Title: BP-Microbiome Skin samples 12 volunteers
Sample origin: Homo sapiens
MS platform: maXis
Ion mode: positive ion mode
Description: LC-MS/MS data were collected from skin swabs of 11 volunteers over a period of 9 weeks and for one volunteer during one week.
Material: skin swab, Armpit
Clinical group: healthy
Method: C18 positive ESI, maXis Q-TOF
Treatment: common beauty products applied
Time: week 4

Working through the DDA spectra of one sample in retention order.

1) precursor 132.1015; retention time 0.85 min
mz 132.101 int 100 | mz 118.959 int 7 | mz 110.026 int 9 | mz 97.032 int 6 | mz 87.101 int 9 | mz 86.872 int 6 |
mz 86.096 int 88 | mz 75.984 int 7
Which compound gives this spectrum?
C6H14NO2+; most likely C6H13NO2 as [M+H]+. No structure assigned. Likely class: Carboxylic acids and derivatives. (p = 0.98).
Peaks:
132.101 C6H14NO2+ (precursor)
86.096 C5H12N+ (loss of CH2O2)
Ranked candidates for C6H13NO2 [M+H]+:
Leucine, CC(C)CC(N)C(=O)O (0.26)
Isoleucine, CCC(C)C(N)C(=O)O (0.03)
other (0.71)

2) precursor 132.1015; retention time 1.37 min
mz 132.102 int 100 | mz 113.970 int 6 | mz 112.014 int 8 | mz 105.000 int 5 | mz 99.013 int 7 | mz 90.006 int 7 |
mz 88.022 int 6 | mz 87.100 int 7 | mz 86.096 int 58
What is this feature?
C6H14NO2+; most likely C6H13NO2 as [M+H]+. No structure assigned. (p = 0.96).
Peaks:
132.102 C6H14NO2+ (precursor)
86.096 C5H12N+ (loss of CH2O2)
Ranked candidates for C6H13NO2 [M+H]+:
Leucine, CC(C)CC(N)C(=O)O (0.26)
Isoleucine, CCC(C)C(N)C(=O)O (0.03)
other (0.71)

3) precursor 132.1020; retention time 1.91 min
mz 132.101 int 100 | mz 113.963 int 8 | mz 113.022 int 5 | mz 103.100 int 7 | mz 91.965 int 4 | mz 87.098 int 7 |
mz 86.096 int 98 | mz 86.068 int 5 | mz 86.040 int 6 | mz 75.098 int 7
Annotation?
C6H14NO2+; most likely C6H13NO2 as [M+H]+. No structure assigned. Likely class: Carboxylic acids and derivatives. (p = 0.98).
Peaks:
132.101 C6H14NO2+ (precursor)
86.096 C5H12N+ (loss of CH2O2)
Ranked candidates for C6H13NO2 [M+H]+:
Leucine, CC(C)CC(N)C(=O)O (0.26)
Isoleucine, CCC(C)C(N)C(=O)O (0.04)
other (0.70)

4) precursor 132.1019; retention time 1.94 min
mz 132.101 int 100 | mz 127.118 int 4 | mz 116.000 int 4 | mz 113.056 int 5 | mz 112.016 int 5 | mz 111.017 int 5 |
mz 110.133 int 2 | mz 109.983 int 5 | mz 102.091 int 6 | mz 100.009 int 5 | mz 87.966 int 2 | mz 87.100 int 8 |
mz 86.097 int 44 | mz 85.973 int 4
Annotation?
C6H14NO2+; most likely C6H13NO2 as [M+H]+. No structure assigned. (p = 0.90).
Peaks:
132.101 C6H14NO2+ (precursor)
102.091 C5H12NO+ (loss of CH2O)
86.097 C5H12N+ (loss of CH2O2)
Ranked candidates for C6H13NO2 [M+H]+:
Leucine, CC(C)CC(N)C(=O)O (0.11)
Isoleucine, CCC(C)C(N)C(=O)O (0.06)
other (0.83)

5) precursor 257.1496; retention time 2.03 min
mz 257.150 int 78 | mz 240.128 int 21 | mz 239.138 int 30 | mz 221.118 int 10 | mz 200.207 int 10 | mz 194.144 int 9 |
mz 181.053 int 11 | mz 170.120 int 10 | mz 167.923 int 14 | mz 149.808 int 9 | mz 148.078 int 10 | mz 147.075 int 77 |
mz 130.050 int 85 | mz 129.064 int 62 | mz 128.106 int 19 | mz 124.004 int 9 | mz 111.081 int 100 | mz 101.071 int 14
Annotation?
C12H21N2O4+; most likely C12H20N2O4 as [M+H]+. No structure assigned. (p = 0.91).
Peaks:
257.150 C12H21N2O4+ (precursor)
239.138 C12H19N2O3+ (loss of H2O)
147.075 C5H11N2O3+
130.050 C5H8NO3+
129.064 C5H9N2O2+
128.106 C7H14NO+
111.081 C7H11O+
101.071 C4H9N2O+
Ranked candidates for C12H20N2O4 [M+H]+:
N(2)-[(2E)-3-methylhex-2-enoyl]-glutamine, CCCC(C)=CC(=O)NC(CCC(N)=O)C(=O)O (0.30)
5-amino-2-(hept-2-enoylamino)-5-oxopentanoic acid, CCCCC=CC(=O)NC(CCC(N)=O)C(=O)O (in silico) (0.03)
other (0.67)

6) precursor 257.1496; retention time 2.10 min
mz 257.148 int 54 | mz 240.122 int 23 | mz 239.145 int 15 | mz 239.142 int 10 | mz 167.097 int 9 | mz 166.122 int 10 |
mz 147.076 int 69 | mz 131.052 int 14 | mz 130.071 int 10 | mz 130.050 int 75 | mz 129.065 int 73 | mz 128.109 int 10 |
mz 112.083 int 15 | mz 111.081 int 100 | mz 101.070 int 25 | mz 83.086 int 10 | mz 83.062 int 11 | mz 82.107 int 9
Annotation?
C12H21N2O4+; most likely C12H20N2O4 as [M+H]+. No structure assigned. Likely class: Carboxylic acids and derivatives. (p = 0.92).
Peaks:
257.148 C12H21N2O4+ (precursor)
240.122 C12H18NO4+ (loss of NH3)
166.122 C10H16NO+ (loss of C2H5NO3)
147.076 C5H11N2O3+
130.050 C5H8NO3+
129.065 C5H9N2O2+
111.081 C7H11O+
101.070 C4H9N2O+
83.086 C6H11+
Ranked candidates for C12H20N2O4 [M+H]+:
N(2)-[(2E)-3-methylhex-2-enoyl]-glutamine, CCCC(C)=CC(=O)NC(CCC(N)=O)C(=O)O (0.30)
5-amino-2-(hept-2-enoylamino)-5-oxopentanoic acid, CCCCC=CC(=O)NC(CCC(N)=O)C(=O)O (in silico) (0.03)
other (0.67)

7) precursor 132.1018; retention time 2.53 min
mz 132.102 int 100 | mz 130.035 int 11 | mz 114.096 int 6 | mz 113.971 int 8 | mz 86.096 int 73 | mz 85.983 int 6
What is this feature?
C6H14NO2+; most likely C6H13NO2 as [M+H]+. No structure assigned. Likely class: Carboxylic acids and derivatives. (p = 0.93).
Peaks:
132.102 C6H14NO2+ (precursor)
86.096 C5H12N+ (loss of CH2O2)
Ranked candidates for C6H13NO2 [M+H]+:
Isoleucine, CCC(C)C(N)C(=O)O (0.26)
Leucine, CC(C)CC(N)C(=O)O (0.05)
other (0.69)

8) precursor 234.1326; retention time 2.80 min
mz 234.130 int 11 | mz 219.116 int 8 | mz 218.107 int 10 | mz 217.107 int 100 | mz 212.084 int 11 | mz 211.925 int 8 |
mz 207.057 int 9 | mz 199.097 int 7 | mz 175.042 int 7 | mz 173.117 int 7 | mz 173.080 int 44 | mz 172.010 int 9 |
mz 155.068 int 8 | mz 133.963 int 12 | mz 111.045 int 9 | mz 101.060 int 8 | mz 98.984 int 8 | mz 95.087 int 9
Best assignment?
The ion is C10H20NO5+. (p = 0.93).
Peaks:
217.107 C10H17O5+ (loss of NH3)
199.097 C10H15O4+ (loss of H2O + NH3)
173.117 C9H17O3+ (loss of CH3NO2)
173.080 C8H13O4+ (loss of C2H7NO)
111.045 C6H7O2+
101.060 C5H9O2+

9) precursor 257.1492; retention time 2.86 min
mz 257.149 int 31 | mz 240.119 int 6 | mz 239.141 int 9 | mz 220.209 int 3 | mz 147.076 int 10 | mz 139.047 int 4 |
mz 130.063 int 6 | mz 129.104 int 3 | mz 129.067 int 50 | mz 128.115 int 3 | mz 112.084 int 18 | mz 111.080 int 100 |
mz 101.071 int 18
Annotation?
C12H21N2O4+; most likely C12H20N2O4 as [M+H]+. No structure assigned. (p = 0.95).
Peaks:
257.149 C12H21N2O4+ (precursor)
147.076 C5H11N2O3+
129.067 C5H9N2O2+
111.080 C7H11O+
101.071 C4H9N2O+
Ranked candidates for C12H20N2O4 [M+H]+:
N(2)-[(2E)-3-methylhex-2-enoyl]-glutamine, CCCC(C)=CC(=O)NC(CCC(N)=O)C(=O)O (0.30)
other (0.70)

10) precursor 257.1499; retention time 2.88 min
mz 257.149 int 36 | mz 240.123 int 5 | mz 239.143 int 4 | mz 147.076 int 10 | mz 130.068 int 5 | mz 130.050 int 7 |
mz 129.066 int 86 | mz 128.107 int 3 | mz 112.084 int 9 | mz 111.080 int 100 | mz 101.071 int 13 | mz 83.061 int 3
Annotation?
C12H21N2O4+; most likely C12H20N2O4 as [M+H]+. No structure assigned. Likely class: Carboxylic acids and derivatives. (p = 0.98).
Peaks:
257.149 C12H21N2O4+ (precursor)
240.123 C12H18NO4+ (loss of NH3)
147.076 C5H11N2O3+
130.050 C5H8NO3+
129.066 C5H9N2O2+
111.080 C7H11O+
101.071 C4H9N2O+
Ranked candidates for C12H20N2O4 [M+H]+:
N(2)-[(2E)-3-methylhex-2-enoyl]-glutamine, CCCC(C)=CC(=O)NC(CCC(N)=O)C(=O)O (0.30)
other (0.70)

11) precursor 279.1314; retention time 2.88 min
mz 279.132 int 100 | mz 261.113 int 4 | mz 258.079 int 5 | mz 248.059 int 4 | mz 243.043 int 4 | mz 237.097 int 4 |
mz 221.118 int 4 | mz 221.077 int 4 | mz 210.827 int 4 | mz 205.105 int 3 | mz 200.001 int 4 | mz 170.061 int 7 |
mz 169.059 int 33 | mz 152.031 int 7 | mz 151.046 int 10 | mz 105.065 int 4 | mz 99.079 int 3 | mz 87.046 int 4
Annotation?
C12H20N2NaO4+; most likely C12H20N2O4 as [M+Na]+. No structure assigned. Another ion of the same compound would help confirm this. (p = 0.92).
Peaks:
279.132 C12H20N2NaO4+ (precursor)
221.077 C10H14NaO4+ (loss of C2H6N2)
169.059 C5H10N2NaO3+
152.031 C5H7NNaO3+
105.065 C3H9N2O2+

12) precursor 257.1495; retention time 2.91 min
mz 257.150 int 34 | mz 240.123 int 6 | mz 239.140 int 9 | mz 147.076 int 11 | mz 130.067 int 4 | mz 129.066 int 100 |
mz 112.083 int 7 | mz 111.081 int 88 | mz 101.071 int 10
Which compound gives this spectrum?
C12H21N2O4+; most likely C12H20N2O4 as [M+H]+. No structure assigned. (p = 0.98).
Peaks:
257.150 C12H21N2O4+ (precursor)
240.123 C12H18NO4+ (loss of NH3)
239.140 C12H19N2O3+ (loss of H2O)
147.076 C5H11N2O3+
129.066 C5H9N2O2+
111.081 C7H11O+
101.071 C4H9N2O+
Ranked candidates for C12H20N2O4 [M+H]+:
N(2)-[(2E)-3-methylhex-2-enoyl]-glutamine, CCCC(C)=CC(=O)NC(CCC(N)=O)C(=O)O (0.30)
other (0.70)

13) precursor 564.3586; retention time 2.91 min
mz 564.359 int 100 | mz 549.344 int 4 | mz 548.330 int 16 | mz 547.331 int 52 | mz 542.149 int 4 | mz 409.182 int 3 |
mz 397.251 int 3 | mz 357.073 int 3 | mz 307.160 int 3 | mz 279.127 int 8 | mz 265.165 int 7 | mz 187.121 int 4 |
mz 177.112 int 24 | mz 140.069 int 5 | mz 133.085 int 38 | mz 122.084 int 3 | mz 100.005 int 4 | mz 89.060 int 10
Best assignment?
The ion is C24H54NO13+. (p = 1.00).
Peaks:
564.359 C24H54NO13+ (precursor)
548.330 C23H50NO13+ (loss of CH4)
547.331 C24H51O13+ (loss of NH3)
265.165 C12H25O6+
177.112 C8H17O4+
133.085 C6H13O3+
89.060 C4H9O2+

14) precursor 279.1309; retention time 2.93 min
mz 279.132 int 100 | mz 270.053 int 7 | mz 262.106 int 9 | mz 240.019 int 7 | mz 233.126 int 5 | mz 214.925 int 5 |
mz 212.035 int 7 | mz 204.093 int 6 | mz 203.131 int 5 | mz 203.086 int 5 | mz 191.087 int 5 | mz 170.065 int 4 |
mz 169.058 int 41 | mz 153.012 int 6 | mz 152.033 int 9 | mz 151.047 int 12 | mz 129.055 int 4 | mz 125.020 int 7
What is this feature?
C12H20N2NaO4+; most likely C12H20N2O4 as [M+Na]+. No structure assigned. Likely class: Carboxylic acids and derivatives. Another ion of the same compound would help confirm this. (p = 0.92).
Peaks:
279.132 C12H20N2NaO4+ (precursor)
262.106 C12H17NNaO4+ (loss of NH3)
233.126 C11H18N2NaO2+ (loss of CH2O2)
169.058 C5H10N2NaO3+
152.033 C7H6NO3+
151.047 C5H8N2NaO2+
129.055 C6H9O3+
125.020 C4H6NaO3+

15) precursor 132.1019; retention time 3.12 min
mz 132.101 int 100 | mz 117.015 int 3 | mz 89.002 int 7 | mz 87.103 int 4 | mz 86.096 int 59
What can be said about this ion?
C6H14NO2+; most likely C6H13NO2 as [M+H]+. No structure assigned. Likely class: Carboxylic acids and derivatives. (p = 0.97).
Peaks:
132.101 C6H14NO2+ (precursor)
86.096 C5H12N+ (loss of CH2O2)
Ranked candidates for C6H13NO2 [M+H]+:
Leucine, CC(C)CC(N)C(=O)O (0.26)
other (0.74)

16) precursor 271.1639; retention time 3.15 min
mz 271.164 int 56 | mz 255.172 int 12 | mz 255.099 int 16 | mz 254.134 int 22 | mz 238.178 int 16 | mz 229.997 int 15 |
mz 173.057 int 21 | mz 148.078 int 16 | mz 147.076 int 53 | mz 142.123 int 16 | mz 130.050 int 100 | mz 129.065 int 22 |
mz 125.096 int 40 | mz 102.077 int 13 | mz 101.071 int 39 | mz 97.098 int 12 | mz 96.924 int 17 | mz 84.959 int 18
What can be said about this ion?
The ion is C13H23N2O4+. (p = 0.96).
Peaks:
271.164 C13H23N2O4+ (precursor)
173.057 C6H9N2O4+ (loss of C7H14)
147.076 C5H11N2O3+
142.123 C8H16NO+
130.050 C5H8NO3+
129.065 C5H9N2O2+
125.096 C8H13O+
101.071 C4H9N2O+

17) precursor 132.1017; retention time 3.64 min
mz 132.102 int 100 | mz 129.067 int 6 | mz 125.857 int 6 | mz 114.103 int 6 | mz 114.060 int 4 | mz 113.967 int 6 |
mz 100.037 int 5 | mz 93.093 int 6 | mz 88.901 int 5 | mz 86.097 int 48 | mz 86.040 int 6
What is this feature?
C6H14NO2+; most likely C6H13NO2 as [M+H]+. No structure assigned. Likely class: Carboxylic acids and derivatives. (p = 0.97).
Peaks:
132.102 C6H14NO2+ (precursor)
86.097 C5H12N+ (loss of CH2O2)
Ranked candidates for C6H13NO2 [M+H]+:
Isoleucine, CCC(C)C(N)C(=O)O (0.13)
Leucine, CC(C)CC(N)C(=O)O (0.05)
other (0.82)

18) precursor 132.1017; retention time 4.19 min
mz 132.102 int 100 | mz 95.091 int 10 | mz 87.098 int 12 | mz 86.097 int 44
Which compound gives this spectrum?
C6H14NO2+; most likely C6H13NO2 as [M+H]+. No structure assigned. Likely class: Carboxylic acids and derivatives. (p = 0.95).
Peaks:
132.102 C6H14NO2+ (precursor)
86.097 C5H12N+ (loss of CH2O2)
Ranked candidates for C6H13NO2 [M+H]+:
Isoleucine, CCC(C)C(N)C(=O)O (0.26)
Leucine, CC(C)CC(N)C(=O)O (0.04)
other (0.70)

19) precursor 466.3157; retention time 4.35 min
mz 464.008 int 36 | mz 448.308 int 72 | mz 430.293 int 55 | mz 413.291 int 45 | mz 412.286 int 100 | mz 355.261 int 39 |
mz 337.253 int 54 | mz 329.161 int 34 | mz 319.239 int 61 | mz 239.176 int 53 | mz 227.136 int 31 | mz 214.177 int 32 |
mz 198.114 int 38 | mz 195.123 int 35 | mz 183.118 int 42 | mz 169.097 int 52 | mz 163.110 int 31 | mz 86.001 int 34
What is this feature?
The ion is C26H44NO6+. Likely class: Steroids and steroid derivatives. (p = 0.98).
Peaks:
448.308 C26H42NO5+ (loss of H2O)
430.293 C26H40NO4+ (loss of 2 H2O)
412.286 C26H38NO3+ (loss of 3 H2O)
355.261 C24H35O2+
337.253 C24H33O+
319.239 C24H31+
198.114 C10H16NO3+
195.123 C8H19O5+
183.118 C14H15+

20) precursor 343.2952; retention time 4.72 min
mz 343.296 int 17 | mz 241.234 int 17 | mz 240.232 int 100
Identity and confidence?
The ion is C19H39N2O3+. Likely class: Carboxylic acids and derivatives. (p = 1.00).
Peaks:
343.296 C19H39N2O3+ (precursor)
240.232 C15H30NO+

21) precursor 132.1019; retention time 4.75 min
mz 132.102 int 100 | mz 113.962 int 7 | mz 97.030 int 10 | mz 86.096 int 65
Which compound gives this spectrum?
C6H14NO2+; most likely C6H13NO2 as [M+H]+. No structure assigned. (p = 0.95).
Peaks:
132.102 C6H14NO2+ (precursor)
86.096 C5H12N+ (loss of CH2O2)
Ranked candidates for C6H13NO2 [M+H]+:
Isoleucine, CCC(C)C(N)C(=O)O (0.26)
Leucine, CC(C)CC(N)C(=O)O (0.05)
other (0.69)

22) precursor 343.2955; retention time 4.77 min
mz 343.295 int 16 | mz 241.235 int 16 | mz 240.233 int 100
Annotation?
The ion is C19H39N2O3+. (p = 1.00).
Peaks:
343.295 C19H39N2O3+ (precursor)
240.233 C15H30NO+

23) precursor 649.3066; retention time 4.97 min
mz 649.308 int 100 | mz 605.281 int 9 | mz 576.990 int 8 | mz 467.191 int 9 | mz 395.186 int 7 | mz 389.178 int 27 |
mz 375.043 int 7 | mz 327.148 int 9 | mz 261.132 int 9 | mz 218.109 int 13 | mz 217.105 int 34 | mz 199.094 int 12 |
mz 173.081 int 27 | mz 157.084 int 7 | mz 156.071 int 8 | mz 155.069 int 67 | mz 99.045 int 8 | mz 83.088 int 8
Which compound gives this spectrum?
The ion is C30H49O15+. Another ion of the same compound would help confirm this. (p = 0.92).
Peaks:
649.308 C30H49O15+ (precursor)
605.281 C28H45O14+ (loss of C2H4O)
389.178 C18H29O9+
375.043 C10H15O15+
261.132 C12H21O6+
217.105 C10H17O5+
199.094 C10H15O4+
173.081 C8H13O4+
155.069 C8H11O3+
99.045 C5H7O2+

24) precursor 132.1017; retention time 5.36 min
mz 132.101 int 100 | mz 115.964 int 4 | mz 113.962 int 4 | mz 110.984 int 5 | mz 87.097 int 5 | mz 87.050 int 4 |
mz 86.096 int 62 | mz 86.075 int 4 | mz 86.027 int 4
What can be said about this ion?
C6H14NO2+; most likely C6H13NO2 as [M+H]+. No structure assigned. (p = 0.96).
Peaks:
132.101 C6H14NO2+ (precursor)
86.096 C5H12N+ (loss of CH2O2)
Ranked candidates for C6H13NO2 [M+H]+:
Leucine, CC(C)CC(N)C(=O)O (0.25)
Isoleucine, CCC(C)C(N)C(=O)O (0.07)
other (0.68)

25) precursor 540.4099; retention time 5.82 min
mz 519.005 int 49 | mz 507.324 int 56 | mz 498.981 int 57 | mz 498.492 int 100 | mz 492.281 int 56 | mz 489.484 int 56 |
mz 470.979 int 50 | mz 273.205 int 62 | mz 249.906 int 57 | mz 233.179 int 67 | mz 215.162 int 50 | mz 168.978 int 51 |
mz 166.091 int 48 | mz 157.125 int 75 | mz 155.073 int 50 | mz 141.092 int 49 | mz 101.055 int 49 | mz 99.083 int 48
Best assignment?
No confident match or formula.

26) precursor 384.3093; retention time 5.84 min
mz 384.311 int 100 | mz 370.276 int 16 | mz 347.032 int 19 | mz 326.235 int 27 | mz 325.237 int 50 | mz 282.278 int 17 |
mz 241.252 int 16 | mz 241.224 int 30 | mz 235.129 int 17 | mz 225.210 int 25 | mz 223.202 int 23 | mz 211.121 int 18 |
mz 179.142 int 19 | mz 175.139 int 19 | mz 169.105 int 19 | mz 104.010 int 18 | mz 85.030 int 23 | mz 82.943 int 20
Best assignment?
Lipid: CAR 15:1 (C22H41NO4, [M+H]+).
Peaks:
384.311 C22H42NO4+ (precursor)
326.235 C18H32NO4+ (loss of C4H10)
325.237 C19H33O4+ (loss of C3H9N)
282.278 C18H36NO+
241.252 C16H33O+
179.142 C12H19O+
85.030 C4H5O2+

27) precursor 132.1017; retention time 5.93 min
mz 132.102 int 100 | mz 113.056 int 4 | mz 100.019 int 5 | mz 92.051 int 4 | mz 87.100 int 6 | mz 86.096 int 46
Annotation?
C6H14NO2+; most likely C6H13NO2 as [M+H]+. No structure assigned. (p = 0.93).
Peaks:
132.102 C6H14NO2+ (precursor)
86.096 C5H12N+ (loss of CH2O2)
Ranked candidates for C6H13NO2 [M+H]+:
Leucine, CC(C)CC(N)C(=O)O (0.26)
Isoleucine, CCC(C)C(N)C(=O)O (0.04)
other (0.70)

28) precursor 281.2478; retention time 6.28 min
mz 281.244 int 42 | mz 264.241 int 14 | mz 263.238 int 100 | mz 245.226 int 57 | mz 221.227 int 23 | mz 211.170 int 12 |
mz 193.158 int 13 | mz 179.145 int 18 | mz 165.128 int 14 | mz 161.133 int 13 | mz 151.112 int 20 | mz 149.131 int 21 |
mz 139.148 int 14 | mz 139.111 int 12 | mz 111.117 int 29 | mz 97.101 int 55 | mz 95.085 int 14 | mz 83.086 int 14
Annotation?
The ion is C18H33O2+. (p = 1.00).
Peaks:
281.244 C18H33O2+ (precursor)
263.238 C18H31O+ (loss of H2O)
245.226 C18H29+ (loss of 2 H2O)
221.227 C16H29+ (loss of C2H4O2)
211.170 C13H23O2+ (loss of C5H10)
193.158 C13H21O+ (loss of C5H12O)
165.128 C11H17O+
151.112 C10H15O+
149.131 C11H17+
139.148 C10H19+
139.111 C9H15O+
111.117 C8H15+
97.101 C7H13+
95.085 C7H11+
83.086 C6H11+

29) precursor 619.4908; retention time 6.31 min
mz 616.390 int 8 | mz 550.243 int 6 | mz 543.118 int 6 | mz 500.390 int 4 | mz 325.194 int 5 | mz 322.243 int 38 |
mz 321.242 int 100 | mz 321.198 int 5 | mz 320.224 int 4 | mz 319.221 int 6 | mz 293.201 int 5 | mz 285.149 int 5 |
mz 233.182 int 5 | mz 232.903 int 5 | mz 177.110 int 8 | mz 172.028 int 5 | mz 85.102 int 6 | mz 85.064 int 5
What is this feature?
The ion is C36H68NaO6+. Another ion of the same compound would help confirm this. (p = 0.96).
Peaks:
319.221 C18H32NaO3+
85.102 C6H13+
85.064 C5H9O+
